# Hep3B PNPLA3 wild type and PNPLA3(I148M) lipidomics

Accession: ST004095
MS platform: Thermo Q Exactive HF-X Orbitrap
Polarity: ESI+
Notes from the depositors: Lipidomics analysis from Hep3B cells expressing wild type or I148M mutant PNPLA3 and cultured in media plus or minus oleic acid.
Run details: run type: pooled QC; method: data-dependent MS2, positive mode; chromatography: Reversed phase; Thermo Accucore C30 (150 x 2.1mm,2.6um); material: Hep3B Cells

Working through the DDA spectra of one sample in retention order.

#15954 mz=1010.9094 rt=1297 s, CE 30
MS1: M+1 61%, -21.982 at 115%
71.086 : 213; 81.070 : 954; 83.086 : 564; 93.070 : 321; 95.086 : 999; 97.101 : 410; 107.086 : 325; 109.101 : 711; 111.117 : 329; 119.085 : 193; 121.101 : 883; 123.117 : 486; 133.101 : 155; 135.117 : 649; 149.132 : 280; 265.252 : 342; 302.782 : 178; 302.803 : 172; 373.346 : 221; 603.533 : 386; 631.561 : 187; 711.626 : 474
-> C65H120NO6+; most likely C65H116O6 as [M+NH4]+. No structure assigned.
Peak formulas, by exact mass: 71.086 C5H11+ | 81.070 C6H9+ | 83.086 C6H11+ | 93.070 C7H9+ | 95.086 C7H11+ | 97.101 C7H13+ | 107.086 C8H11+ | 109.101 C8H13+ | 111.117 C8H15+ | 119.085 C9H11+ | 121.101 C9H13+ | 123.117 C9H15+ | 133.101 C10H13+ | 135.117 C10H15+ | 149.132 C11H17+

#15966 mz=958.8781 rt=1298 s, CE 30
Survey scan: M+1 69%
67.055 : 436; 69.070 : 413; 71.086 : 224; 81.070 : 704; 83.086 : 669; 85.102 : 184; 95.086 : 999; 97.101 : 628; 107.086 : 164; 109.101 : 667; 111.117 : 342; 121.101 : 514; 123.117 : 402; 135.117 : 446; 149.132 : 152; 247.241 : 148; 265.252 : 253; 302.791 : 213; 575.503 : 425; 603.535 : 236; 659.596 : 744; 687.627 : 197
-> [M+NH4]+ of TG 58:3, C61H112O6 (rule-based lipid annotation).
Peak formulas, by exact mass: 67.055 C5H7+ | 69.070 C5H9+ | 71.086 C5H11+ | 81.070 C6H9+ | 83.086 C6H11+ | 85.102 C6H13+ | 95.086 C7H11+ | 97.101 C7H13+ | 107.086 C8H11+ | 109.101 C8H13+ | 111.117 C8H15+ | 121.101 C9H13+ | 123.117 C9H15+ | 135.117 C10H15+ | 149.132 C11H17+ | 603.535 C39H71O4+

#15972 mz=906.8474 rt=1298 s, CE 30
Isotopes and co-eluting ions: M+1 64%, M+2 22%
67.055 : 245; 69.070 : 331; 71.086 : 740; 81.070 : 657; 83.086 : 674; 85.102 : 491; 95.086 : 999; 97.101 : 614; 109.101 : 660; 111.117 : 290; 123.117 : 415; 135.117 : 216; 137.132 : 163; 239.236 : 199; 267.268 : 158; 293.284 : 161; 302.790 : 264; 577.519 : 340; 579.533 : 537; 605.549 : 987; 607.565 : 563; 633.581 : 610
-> [M+NH4]+ of TG 54:1, C57H108O6 (rule-based lipid annotation).
Peak formulas, by exact mass: 67.055 C5H7+ | 69.070 C5H9+ | 71.086 C5H11+ | 81.070 C6H9+ | 83.086 C6H11+ | 85.102 C6H13+ | 95.086 C7H11+ | 97.101 C7H13+ | 109.101 C8H13+ | 111.117 C8H15+ | 123.117 C9H15+ | 135.117 C10H15+ | 137.132 C10H17+ | 293.284 C20H37O+

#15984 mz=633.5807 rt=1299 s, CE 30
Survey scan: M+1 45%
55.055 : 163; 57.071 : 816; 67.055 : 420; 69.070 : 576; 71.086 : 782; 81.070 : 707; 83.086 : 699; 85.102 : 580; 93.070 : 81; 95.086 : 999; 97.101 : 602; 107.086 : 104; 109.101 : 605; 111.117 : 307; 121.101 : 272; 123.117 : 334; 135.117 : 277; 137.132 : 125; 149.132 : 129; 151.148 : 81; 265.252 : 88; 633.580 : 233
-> Ion formula C41H77O4+; adduct and structure open. Co-elutes with 15972, which gives this ion as a fragment: possibly formed in the source.
Peak formulas, by exact mass: 55.055 C4H7+ | 57.071 C4H9+ | 67.055 C5H7+ | 69.070 C5H9+ | 71.086 C5H11+ | 81.070 C6H9+ | 83.086 C6H11+ | 85.102 C6H13+ | 93.070 C7H9+ | 95.086 C7H11+ | 97.101 C7H13+ | 107.086 C8H11+ | 109.101 C8H13+ | 111.117 C8H15+ | 121.101 C9H13+ | 123.117 C9H15+ | 135.117 C10H15+ | 137.132 C10H17+ | 149.132 C11H17+ | 151.148 C11H19+ | 265.252 C18H33O+ | 633.580 precursor

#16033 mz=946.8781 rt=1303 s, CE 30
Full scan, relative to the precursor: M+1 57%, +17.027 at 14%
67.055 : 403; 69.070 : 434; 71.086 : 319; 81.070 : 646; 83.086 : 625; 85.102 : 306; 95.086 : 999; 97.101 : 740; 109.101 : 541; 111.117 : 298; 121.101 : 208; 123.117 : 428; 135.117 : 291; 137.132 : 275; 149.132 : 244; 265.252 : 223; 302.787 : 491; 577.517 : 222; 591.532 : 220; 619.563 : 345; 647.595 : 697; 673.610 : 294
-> C60H116NO6+; most likely C60H112O6 as [M+NH4]+. No structure assigned.
Peak formulas, by exact mass: 67.055 C5H7+ | 69.070 C5H9+ | 71.086 C5H11+ | 81.070 C6H9+ | 83.086 C6H11+ | 85.102 C6H13+ | 95.086 C7H11+ | 97.101 C7H13+ | 109.101 C8H13+ | 111.117 C8H15+ | 121.101 C9H13+ | 123.117 C9H15+ | 135.117 C10H15+ | 137.132 C10H17+ | 149.132 C11H17+ | 265.252 C18H33O+

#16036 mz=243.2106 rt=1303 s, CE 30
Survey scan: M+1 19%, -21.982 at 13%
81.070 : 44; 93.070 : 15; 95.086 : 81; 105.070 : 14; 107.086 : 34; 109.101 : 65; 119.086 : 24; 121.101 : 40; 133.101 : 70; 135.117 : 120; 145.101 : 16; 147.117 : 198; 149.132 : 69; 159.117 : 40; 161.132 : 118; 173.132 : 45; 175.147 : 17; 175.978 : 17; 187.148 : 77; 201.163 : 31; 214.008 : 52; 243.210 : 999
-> Ion formula C18H27+; adduct and structure open.
Peak formulas, by exact mass: 81.070 C6H9+ (loss of C12H18) | 93.070 C7H9+ (loss of C11H18) | 95.086 C7H11+ (loss of C11H16) | 105.070 C8H9+ (loss of C10H18) | 107.086 C8H11+ (loss of C10H16) | 109.101 C8H13+ (loss of C10H14) | 119.086 C9H11+ (loss of C9H16) | 121.101 C9H13+ (loss of C9H14) | 133.101 C10H13+ (loss of C8H14) | 135.117 C10H15+ (loss of C8H12) | 145.101 C11H13+ (loss of C7H14) | 147.117 C11H15+ (loss of C7H12) | 149.132 C11H17+ (loss of C7H10) | 159.117 C12H15+ (loss of C6H12) | 161.132 C12H17+ (loss of C6H10) | 173.132 C13H17+ (loss of C5H10) | 187.148 C14H19+ (loss of C4H8) | 201.163 C15H21+ (loss of C3H6) | 243.210 precursor

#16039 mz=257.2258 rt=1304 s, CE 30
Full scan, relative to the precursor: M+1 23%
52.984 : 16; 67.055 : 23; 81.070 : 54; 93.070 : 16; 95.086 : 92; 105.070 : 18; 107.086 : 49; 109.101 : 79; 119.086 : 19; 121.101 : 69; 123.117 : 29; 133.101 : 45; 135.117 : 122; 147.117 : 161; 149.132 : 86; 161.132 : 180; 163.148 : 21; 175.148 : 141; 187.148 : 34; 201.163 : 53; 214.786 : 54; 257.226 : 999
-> Ion formula C19H29+; adduct and structure open. Likely class: Steroids and steroid derivatives.
Structure candidates, most likely first: Androstane-3,17-diol, CC12CCC3C(CCC4CC(O)CCC43C)C1CCC2O as [M+H-2H2O]+ (0.14) | CC12CCCC1C1CC=C3CC(O)CCC3(C)C1CC2 as [M+H-H2O]+ (0.09) | CC12CCCC=C1CCC1C2CCC2(C)C(O)CCC12 as [M+H-H2O]+ (0.09) | not listed (0.68)
Peak formulas, by exact mass: 67.055 C5H7+ (loss of C14H22) | 81.070 C6H9+ (loss of C13H20) | 93.070 C7H9+ (loss of C12H20) | 95.086 C7H11+ (loss of C12H18) | 105.070 C8H9+ (loss of C11H20) | 107.086 C8H11+ (loss of C11H18) | 109.101 C8H13+ (loss of C11H16) | 119.086 C9H11+ (loss of C10H18) | 121.101 C9H13+ (loss of C10H16) | 123.117 C9H15+ (loss of C10H14) | 133.101 C10H13+ (loss of C9H16) | 135.117 C10H15+ (loss of C9H14) | 147.117 C11H15+ (loss of C8H14) | 149.132 C11H17+ (loss of C8H12) | 161.132 C12H17+ (loss of C7H12) | 163.148 C12H19+ (loss of C7H10) | 175.148 C13H19+ (loss of C6H10) | 187.148 C14H19+ (loss of C5H10) | 201.163 C15H21+ (loss of C4H8) | 257.226 precursor

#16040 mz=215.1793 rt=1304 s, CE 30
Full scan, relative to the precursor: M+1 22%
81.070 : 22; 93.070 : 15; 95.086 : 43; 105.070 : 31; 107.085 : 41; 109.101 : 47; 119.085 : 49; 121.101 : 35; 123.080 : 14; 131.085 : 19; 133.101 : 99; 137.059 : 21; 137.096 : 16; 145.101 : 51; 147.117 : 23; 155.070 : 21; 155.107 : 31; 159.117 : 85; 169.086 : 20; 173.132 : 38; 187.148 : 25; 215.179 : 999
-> Ion formula C16H23+; adduct and structure open.
Peak formulas, by exact mass: 81.070 C6H9+ (loss of C10H14) | 93.070 C7H9+ (loss of C9H14) | 95.086 C7H11+ (loss of C9H12) | 105.070 C8H9+ (loss of C8H14) | 107.085 C8H11+ (loss of C8H12) | 109.101 C8H13+ (loss of C8H10) | 119.085 C9H11+ (loss of C7H12) | 121.101 C9H13+ (loss of C7H10) | 131.085 C10H11+ (loss of C6H12) | 133.101 C10H13+ (loss of C6H10) | 145.101 C11H13+ (loss of C5H10) | 147.117 C11H15+ (loss of C5H8) | 159.117 C12H15+ (loss of C4H8) | 173.132 C13H17+ (loss of C3H6) | 187.148 C14H19+ (loss of C2H4) | 215.179 precursor

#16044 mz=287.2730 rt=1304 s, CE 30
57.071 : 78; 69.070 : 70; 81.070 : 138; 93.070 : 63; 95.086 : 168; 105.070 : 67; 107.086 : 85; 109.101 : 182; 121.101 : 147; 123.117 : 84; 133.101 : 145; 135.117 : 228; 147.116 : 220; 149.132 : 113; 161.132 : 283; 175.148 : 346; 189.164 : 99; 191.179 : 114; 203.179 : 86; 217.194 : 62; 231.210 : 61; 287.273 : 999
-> Ion formula C21H35+; adduct and structure open.
Peak formulas, by exact mass: 57.071 C4H9+ | 69.070 C5H9+ | 81.070 C6H9+ | 93.070 C7H9+ (loss of C14H26) | 95.086 C7H11+ (loss of C14H24) | 105.070 C8H9+ (loss of C13H26) | 107.086 C8H11+ (loss of C13H24) | 109.101 C8H13+ (loss of C13H22) | 121.101 C9H13+ (loss of C12H22) | 123.117 C9H15+ (loss of C12H20) | 133.101 C10H13+ (loss of C11H22) | 135.117 C10H15+ (loss of C11H20) | 147.116 C11H15+ (loss of C10H20) | 149.132 C11H17+ (loss of C10H18) | 161.132 C12H17+ (loss of C9H18) | 175.148 C13H19+ (loss of C8H16) | 189.164 C14H21+ (loss of C7H14) | 191.179 C14H23+ (loss of C7H12) | 203.179 C15H23+ (loss of C6H12) | 287.273 precursor

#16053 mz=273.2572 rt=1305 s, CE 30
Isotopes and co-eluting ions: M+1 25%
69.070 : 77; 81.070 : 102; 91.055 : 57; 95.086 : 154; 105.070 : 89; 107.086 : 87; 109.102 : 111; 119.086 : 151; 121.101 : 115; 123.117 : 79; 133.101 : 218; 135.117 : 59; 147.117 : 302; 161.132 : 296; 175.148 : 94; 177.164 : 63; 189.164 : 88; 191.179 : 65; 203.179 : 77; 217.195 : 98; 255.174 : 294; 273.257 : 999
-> Ion formula C20H33+; adduct and structure open.
Peak formulas, by exact mass: 69.070 C5H9+ | 81.070 C6H9+ (loss of C14H24) | 91.055 C7H7+ (loss of C13H26) | 95.086 C7H11+ (loss of C13H22) | 105.070 C8H9+ (loss of C12H24) | 107.086 C8H11+ (loss of C12H22) | 109.102 C8H13+ (loss of C12H20) | 119.086 C9H11+ (loss of C11H22) | 121.101 C9H13+ (loss of C11H20) | 123.117 C9H15+ (loss of C11H18) | 133.101 C10H13+ (loss of C10H20) | 135.117 C10H15+ (loss of C10H18) | 147.117 C11H15+ (loss of C9H18) | 161.132 C12H17+ (loss of C8H16) | 175.148 C13H19+ (loss of C7H14) | 177.164 C13H21+ (loss of C7H12) | 189.164 C14H21+ (loss of C6H12) | 191.179 C14H23+ (loss of C6H10) | 203.179 C15H23+ (loss of C5H10) | 217.195 C16H25+ (loss of C4H8) | 273.257 precursor

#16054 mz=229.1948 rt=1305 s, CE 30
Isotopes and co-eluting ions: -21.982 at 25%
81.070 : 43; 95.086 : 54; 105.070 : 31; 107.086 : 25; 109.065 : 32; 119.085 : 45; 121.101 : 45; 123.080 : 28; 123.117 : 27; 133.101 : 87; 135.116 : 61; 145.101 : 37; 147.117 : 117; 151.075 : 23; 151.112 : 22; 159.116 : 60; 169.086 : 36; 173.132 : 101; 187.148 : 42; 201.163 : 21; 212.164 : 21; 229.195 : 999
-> Ion formula C17H25+; adduct and structure open.
Peak formulas, by exact mass: 81.070 C6H9+ (loss of C11H16) | 95.086 C7H11+ (loss of C10H14) | 105.070 C8H9+ (loss of C9H16) | 107.086 C8H11+ (loss of C9H14) | 119.085 C9H11+ (loss of C8H14) | 121.101 C9H13+ (loss of C8H12) | 123.117 C9H15+ (loss of C8H10) | 133.101 C10H13+ (loss of C7H12) | 135.116 C10H15+ (loss of C7H10) | 145.101 C11H13+ (loss of C6H12) | 147.117 C11H15+ (loss of C6H10) | 159.116 C12H15+ (loss of C5H10) | 173.132 C13H17+ (loss of C4H8) | 229.195 precursor

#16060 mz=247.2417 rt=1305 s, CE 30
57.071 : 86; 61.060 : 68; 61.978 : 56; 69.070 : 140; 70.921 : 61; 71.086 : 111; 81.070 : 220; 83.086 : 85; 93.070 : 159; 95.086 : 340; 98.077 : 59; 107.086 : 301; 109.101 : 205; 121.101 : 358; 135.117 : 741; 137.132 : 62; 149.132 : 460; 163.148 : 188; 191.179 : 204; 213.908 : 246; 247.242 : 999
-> Ion formula C18H31+; adduct and structure open.
Peak formulas, by exact mass: 57.071 C4H9+ (loss of C14H22) | 69.070 C5H9+ (loss of C13H22) | 71.086 C5H11+ (loss of C13H20) | 81.070 C6H9+ (loss of C12H22) | 83.086 C6H11+ (loss of C12H20) | 93.070 C7H9+ (loss of C11H22) | 95.086 C7H11+ (loss of C11H20) | 107.086 C8H11+ (loss of C10H20) | 109.101 C8H13+ (loss of C10H18) | 121.101 C9H13+ (loss of C9H18) | 135.117 C10H15+ (loss of C8H16) | 137.132 C10H17+ (loss of C8H14) | 149.132 C11H17+ (loss of C7H14) | 163.148 C12H19+ (loss of C6H12) | 191.179 C14H23+ (loss of C4H8) | 247.242 precursor

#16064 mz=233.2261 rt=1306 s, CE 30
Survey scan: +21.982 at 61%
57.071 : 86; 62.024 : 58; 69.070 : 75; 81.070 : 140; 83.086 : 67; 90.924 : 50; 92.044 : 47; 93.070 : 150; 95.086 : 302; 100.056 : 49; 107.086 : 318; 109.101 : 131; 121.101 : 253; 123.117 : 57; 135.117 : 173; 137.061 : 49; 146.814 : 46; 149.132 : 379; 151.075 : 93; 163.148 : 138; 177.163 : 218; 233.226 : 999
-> Ion formula C17H29+; adduct and structure open.
Structure candidates for C17H30O [M+H-H2O]+, most likely first: heptadeca-7,9,12-trien-6-ol, CCCCC=CCC=CC=CC(O)CCCCC (0.11) | C=CCCCCCC(O)C=CC=CCCCCC (in silico) (0.04) | not listed (0.85)
Peak formulas, by exact mass: 57.071 C4H9+ (loss of C13H20) | 69.070 C5H9+ (loss of C12H20) | 81.070 C6H9+ (loss of C11H20) | 83.086 C6H11+ (loss of C11H18) | 93.070 C7H9+ (loss of C10H20) | 95.086 C7H11+ (loss of C10H18) | 107.086 C8H11+ (loss of C9H18) | 109.101 C8H13+ (loss of C9H16) | 121.101 C9H13+ (loss of C8H16) | 123.117 C9H15+ (loss of C8H14) | 135.117 C10H15+ (loss of C7H14) | 149.132 C11H17+ (loss of C6H12) | 163.148 C12H19+ (loss of C5H10) | 177.163 C13H21+ (loss of C4H8) | 233.226 precursor

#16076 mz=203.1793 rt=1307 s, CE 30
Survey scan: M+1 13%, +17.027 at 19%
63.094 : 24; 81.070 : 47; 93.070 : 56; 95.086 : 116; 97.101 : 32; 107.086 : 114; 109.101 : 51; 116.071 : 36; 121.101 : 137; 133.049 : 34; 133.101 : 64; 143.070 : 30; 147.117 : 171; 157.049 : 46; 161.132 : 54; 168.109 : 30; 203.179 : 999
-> Ion formula C15H23+; adduct and structure open.
Peak formulas, by exact mass: 81.070 C6H9+ (loss of C9H14) | 93.070 C7H9+ (loss of C8H14) | 95.086 C7H11+ (loss of C8H12) | 97.101 C7H13+ (loss of C8H10) | 107.086 C8H11+ (loss of C7H12) | 109.101 C8H13+ (loss of C7H10) | 121.101 C9H13+ (loss of C6H10) | 133.101 C10H13+ (loss of C5H10) | 147.117 C11H15+ (loss of C4H8) | 161.132 C12H17+ (loss of C3H6) | 203.179 precursor

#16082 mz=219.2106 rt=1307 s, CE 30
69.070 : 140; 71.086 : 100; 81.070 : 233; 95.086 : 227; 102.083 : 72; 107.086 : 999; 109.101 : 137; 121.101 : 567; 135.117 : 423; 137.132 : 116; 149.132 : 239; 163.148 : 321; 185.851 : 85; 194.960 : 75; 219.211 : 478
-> Ion formula C16H27+; adduct and structure open.
Peak formulas, by exact mass: 69.070 C5H9+ (loss of C11H18) | 71.086 C5H11+ (loss of C11H16) | 81.070 C6H9+ (loss of C10H18) | 95.086 C7H11+ (loss of C9H16) | 107.086 C8H11+ (loss of C8H16) | 109.101 C8H13+ (loss of C8H14) | 121.101 C9H13+ (loss of C7H14) | 135.117 C10H15+ (loss of C6H12) | 149.132 C11H17+ (loss of C5H10) | 163.148 C12H19+ (loss of C4H8) | 219.211 precursor

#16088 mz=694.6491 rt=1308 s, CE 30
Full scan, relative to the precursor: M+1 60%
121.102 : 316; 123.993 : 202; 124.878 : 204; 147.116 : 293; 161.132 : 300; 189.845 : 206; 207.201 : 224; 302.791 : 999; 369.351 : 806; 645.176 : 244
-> Fragments are those of a cholesteryl ester. Mass fits CE 20:2, C47H80O2, as [M+NH4]+.
Peak formulas, by exact mass: 121.102 C9H13+ | 161.132 C12H17+

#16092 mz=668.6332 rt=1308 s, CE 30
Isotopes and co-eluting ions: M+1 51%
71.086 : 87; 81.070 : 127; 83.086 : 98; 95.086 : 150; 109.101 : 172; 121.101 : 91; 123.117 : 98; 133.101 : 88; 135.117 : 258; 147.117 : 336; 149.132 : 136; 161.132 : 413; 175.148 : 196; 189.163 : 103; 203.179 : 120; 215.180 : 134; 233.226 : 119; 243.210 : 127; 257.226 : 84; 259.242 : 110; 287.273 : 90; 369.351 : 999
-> Fragments are those of a cholesteryl ester. Mass fits CE 18:1, C45H78O2, as [M+NH4]+. The chain is known only by its carbons and double bonds.
Peak formulas, by exact mass: 71.086 C5H11+ | 81.070 C6H9+ | 83.086 C6H11+ | 95.086 C7H11+ | 109.101 C8H13+ | 121.101 C9H13+ | 123.117 C9H15+ | 133.101 C10H13+ | 135.117 C10H15+ | 147.117 C11H15+ | 149.132 C11H17+ | 161.132 C12H17+ | 175.148 C13H19+ | 189.163 C14H21+ | 203.179 C15H23+ | 215.180 C16H23+ | 233.226 C17H29+ | 257.226 C19H29+ | 259.242 C19H31+ | 287.273 C21H35+

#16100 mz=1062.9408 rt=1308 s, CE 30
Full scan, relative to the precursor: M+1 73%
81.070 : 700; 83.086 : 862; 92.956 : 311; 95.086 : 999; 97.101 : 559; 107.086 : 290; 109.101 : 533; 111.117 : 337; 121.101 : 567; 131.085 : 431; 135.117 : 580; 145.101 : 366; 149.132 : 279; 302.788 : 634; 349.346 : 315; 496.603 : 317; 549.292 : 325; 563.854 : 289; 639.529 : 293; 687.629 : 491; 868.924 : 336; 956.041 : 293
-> Ion formula C69H124NO6+; adduct and structure open.
Peak formulas, by exact mass: 81.070 C6H9+ | 83.086 C6H11+ | 95.086 C7H11+ | 97.101 C7H13+ | 107.086 C8H11+ | 109.101 C8H13+ | 111.117 C8H15+ | 121.101 C9H13+ | 131.085 C10H11+ | 135.117 C10H15+ | 145.101 C11H13+ | 149.132 C11H17+ | 687.629 C45H83O4+ | 868.924 C60H118NO+ (loss of C9H6O5)

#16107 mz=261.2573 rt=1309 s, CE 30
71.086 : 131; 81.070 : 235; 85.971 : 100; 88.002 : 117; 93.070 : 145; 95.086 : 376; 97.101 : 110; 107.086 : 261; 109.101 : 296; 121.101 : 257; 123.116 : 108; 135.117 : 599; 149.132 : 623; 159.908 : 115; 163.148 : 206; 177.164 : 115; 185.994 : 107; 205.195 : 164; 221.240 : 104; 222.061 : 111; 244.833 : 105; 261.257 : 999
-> Ion formula C19H33+; adduct and structure open.
Peak formulas, by exact mass: 71.086 C5H11+ (loss of C14H22) | 81.070 C6H9+ (loss of C13H24) | 93.070 C7H9+ (loss of C12H24) | 95.086 C7H11+ (loss of C12H22) | 97.101 C7H13+ (loss of C12H20) | 107.086 C8H11+ (loss of C11H22) | 109.101 C8H13+ (loss of C11H20) | 121.101 C9H13+ (loss of C10H20) | 123.116 C9H15+ (loss of C10H18) | 135.117 C10H15+ (loss of C9H18) | 149.132 C11H17+ (loss of C8H16) | 163.148 C12H19+ (loss of C7H14) | 177.164 C13H21+ (loss of C6H12) | 205.195 C15H25+ (loss of C4H8) | 261.257 precursor

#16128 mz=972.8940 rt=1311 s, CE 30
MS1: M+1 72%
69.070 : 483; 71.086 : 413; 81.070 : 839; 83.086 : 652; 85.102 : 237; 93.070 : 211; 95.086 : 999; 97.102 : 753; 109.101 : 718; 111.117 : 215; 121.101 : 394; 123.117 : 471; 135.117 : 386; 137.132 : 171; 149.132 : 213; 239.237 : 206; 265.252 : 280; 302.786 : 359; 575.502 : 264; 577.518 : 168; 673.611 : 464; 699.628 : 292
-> Level 3: TG 59:3 | C62H114O6 | [M+NH4]+. Sum composition; the individual chains are not resolved.
Peak formulas, by exact mass: 69.070 C5H9+ | 71.086 C5H11+ | 81.070 C6H9+ | 83.086 C6H11+ | 85.102 C6H13+ | 93.070 C7H9+ | 95.086 C7H11+ | 97.102 C7H13+ | 109.101 C8H13+ | 111.117 C8H15+ | 121.101 C9H13+ | 123.117 C9H15+ | 135.117 C10H15+ | 137.132 C10H17+ | 149.132 C11H17+ | 239.237 C16H31O+

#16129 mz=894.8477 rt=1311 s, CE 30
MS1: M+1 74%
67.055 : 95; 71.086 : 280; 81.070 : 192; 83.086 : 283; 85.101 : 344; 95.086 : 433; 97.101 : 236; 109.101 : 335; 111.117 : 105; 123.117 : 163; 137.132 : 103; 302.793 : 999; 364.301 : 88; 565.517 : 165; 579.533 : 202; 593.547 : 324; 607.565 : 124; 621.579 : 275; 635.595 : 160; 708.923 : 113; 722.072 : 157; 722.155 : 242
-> [M+NH4]+ of TG 53:0, C56H108O6 (rule-based lipid annotation).
Peak formulas, by exact mass: 67.055 C5H7+ | 71.086 C5H11+ | 81.070 C6H9+ | 83.086 C6H11+ | 85.101 C6H13+ | 95.086 C7H11+ | 97.101 C7H13+ | 109.101 C8H13+ | 111.117 C8H15+ | 123.117 C9H15+ | 137.132 C10H17+ | 364.301 C26H38N+

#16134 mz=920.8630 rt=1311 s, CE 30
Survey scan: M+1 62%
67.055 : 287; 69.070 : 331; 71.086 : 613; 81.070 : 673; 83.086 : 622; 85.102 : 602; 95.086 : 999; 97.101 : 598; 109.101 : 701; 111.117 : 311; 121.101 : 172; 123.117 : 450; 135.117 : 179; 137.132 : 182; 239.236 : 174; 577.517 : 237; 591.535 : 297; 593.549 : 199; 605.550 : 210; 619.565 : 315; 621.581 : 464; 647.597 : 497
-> [M+NH4]+ of TG 55:1, C58H110O6 (rule-based lipid annotation).
Peak formulas, by exact mass: 67.055 C5H7+ | 69.070 C5H9+ | 71.086 C5H11+ | 81.070 C6H9+ | 83.086 C6H11+ | 85.102 C6H13+ | 95.086 C7H11+ | 97.101 C7H13+ | 109.101 C8H13+ | 111.117 C8H15+ | 121.101 C9H13+ | 123.117 C9H15+ | 135.117 C10H15+ | 137.132 C10H17+ | 591.535 C38H71O4+

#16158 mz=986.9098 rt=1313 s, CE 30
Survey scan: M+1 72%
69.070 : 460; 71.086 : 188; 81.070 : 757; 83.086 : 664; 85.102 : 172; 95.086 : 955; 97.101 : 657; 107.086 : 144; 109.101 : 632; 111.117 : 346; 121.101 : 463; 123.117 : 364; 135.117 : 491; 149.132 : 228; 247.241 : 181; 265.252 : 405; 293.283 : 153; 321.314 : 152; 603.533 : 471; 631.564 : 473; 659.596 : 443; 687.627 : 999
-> Level 3: TG 60:3 | C63H116O6 | [M+NH4]+. Only the total of carbons and double bonds is known.
Peak formulas, by exact mass: 69.070 C5H9+ | 71.086 C5H11+ | 81.070 C6H9+ | 83.086 C6H11+ | 85.102 C6H13+ | 95.086 C7H11+ | 97.101 C7H13+ | 107.086 C8H11+ | 109.101 C8H13+ | 111.117 C8H15+ | 121.101 C9H13+ | 123.117 C9H15+ | 135.117 C10H15+ | 149.132 C11H17+

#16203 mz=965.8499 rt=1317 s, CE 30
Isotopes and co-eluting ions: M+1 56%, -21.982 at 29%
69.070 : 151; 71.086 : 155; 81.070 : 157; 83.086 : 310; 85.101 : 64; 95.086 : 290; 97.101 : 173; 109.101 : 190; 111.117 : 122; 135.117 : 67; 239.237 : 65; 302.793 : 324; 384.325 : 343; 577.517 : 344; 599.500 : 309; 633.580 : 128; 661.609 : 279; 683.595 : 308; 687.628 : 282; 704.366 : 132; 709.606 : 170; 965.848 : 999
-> Best ion formula, uncertain: C61H114NaO6+.
Peak formulas, by exact mass: 69.070 C5H9+ | 71.086 C5H11+ | 81.070 C6H9+ | 83.086 C6H11+ | 85.101 C6H13+ | 95.086 C7H11+ | 97.101 C7H13+ | 109.101 C8H13+ | 111.117 C8H15+ | 135.117 C10H15+ | 239.237 C16H31O+ | 577.517 C35H70NaO4+ | 633.580 C39H78NaO4+ | 683.595 C43H80NaO4+ | 965.848 precursor

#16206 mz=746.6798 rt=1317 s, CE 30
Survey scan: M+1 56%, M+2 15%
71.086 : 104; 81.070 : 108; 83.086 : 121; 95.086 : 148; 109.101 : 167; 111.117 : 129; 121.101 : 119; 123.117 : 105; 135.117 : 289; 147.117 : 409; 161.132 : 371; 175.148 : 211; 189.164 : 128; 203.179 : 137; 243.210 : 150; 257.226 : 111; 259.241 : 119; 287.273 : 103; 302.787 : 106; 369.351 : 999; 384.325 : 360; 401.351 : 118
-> cholesteryl ester; CE 24:4; C51H84O2; [M+NH4]+. Double-bond position and branching are not determined.
Peak formulas, by exact mass: 71.086 C5H11+ | 81.070 C6H9+ | 83.086 C6H11+ | 95.086 C7H11+ | 109.101 C8H13+ | 111.117 C8H15+ | 121.101 C9H13+ | 123.117 C9H15+ | 135.117 C10H15+ | 147.117 C11H15+ | 161.132 C12H17+ | 175.148 C13H19+ | 189.164 C14H21+ | 203.179 C15H23+
